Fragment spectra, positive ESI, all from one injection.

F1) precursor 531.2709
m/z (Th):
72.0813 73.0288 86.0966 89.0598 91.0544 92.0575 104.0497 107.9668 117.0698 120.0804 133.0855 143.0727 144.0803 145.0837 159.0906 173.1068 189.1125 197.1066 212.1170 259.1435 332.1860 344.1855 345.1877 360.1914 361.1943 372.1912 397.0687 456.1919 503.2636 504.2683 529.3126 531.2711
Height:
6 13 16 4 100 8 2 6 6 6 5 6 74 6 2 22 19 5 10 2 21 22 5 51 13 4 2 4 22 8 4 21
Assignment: [M+H]+ of C30H30N10; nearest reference c1ccc(Cn2cc(CN(Cc3cn(Cc4ccccc4)nn3)Cc3cn(Cc4ccccc4)nn3)nn2)cc1, or a close isomer. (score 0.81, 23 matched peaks). Eluted at 771 s.
Annotated peaks: 531.2711 precursor | 372.1912 C21H22N7+ (C9H9N3 lost) | 360.1914 C20H22N7+ (C10H9N3 lost) | 344.1855 C21H22N5+ (C9H9N5 lost) | 332.1860 C20H22N5+ (C10H9N5 lost) | 197.1066 C13H13N2+ | 189.1125 C10H13N4+ | 173.1068 C11H13N2+ | 159.0906 C10H11N2+ | 144.0803 C10H10N+ | 117.0698 C9H9+ | 104.0497 C7H6N+ | 91.0544 C7H7+

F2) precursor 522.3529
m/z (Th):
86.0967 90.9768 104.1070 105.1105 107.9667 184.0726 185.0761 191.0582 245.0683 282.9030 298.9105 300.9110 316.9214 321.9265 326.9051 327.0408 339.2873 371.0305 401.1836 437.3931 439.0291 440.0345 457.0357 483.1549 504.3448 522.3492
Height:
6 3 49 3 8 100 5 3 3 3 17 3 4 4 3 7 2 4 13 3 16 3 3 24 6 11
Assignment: Level 3: LPC 18:1 | C26H52NO7P | [M+H]+. Eluted at 810 s.
Annotated peaks: 522.3492 precursor | 504.3448 C26H51NO6P+ (H2O lost) | 184.0726 C5H15NO4P+ | 104.1070 C5H14NO+ | 86.0967 C5H12N+

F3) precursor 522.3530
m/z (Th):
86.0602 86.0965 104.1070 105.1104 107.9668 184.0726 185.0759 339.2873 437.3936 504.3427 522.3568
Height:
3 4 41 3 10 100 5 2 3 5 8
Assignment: LPC 18:1, C26H52NO7P, [M+H]+; lysophosphatidylcholine by its class-specific fragments. Double-bond position and branching are not determined. Eluted at 853 s.
Annotated peaks: 522.3568 precursor | 504.3427 C26H51NO6P+ (H2O lost) | 184.0726 C5H15NO4P+ | 104.1070 C5H14NO+ | 86.0965 C5H12N+

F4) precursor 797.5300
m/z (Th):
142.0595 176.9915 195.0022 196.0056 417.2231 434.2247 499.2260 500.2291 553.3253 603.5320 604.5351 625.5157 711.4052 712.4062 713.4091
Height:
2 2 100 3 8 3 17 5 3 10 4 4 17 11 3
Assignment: Level 3: C42H79O10P | [M+Na]+ | PG 36:2 or isomer. Sum composition; the individual chains are not resolved. Class: phosphatidylglycerol (or its isomer BMP). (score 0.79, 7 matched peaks). Eluted at 1000 s.
Annotated peaks: 195.0022 C3H9NaO6P+ | 176.9915 C3H7NaO5P+

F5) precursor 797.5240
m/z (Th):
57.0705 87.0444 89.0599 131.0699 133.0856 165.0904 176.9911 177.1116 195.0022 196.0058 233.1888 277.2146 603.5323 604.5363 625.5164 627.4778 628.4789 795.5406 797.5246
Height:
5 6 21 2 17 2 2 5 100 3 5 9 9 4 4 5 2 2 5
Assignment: [M+Na]+ of C42H79O10P. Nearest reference: PG 36:2; the fit is partial. Only the total of carbons and double bonds is known. Class: phosphatidylglycerol (or its isomer BMP). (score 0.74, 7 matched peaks). Eluted at 1046 s.
Annotated peaks: 797.5246 precursor | 195.0022 C3H9NaO6P+

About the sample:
Organism: Nostoc punctiforme
MS platform: Q Exactive
Preparation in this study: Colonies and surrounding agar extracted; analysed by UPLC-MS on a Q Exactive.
Genotype: pks2 knockout
Strain: ATCC 29133 (PCC 73102)
Extract: agar surrounding colonies
Project: Nostoc punctiforme ATCC 29133
Accession: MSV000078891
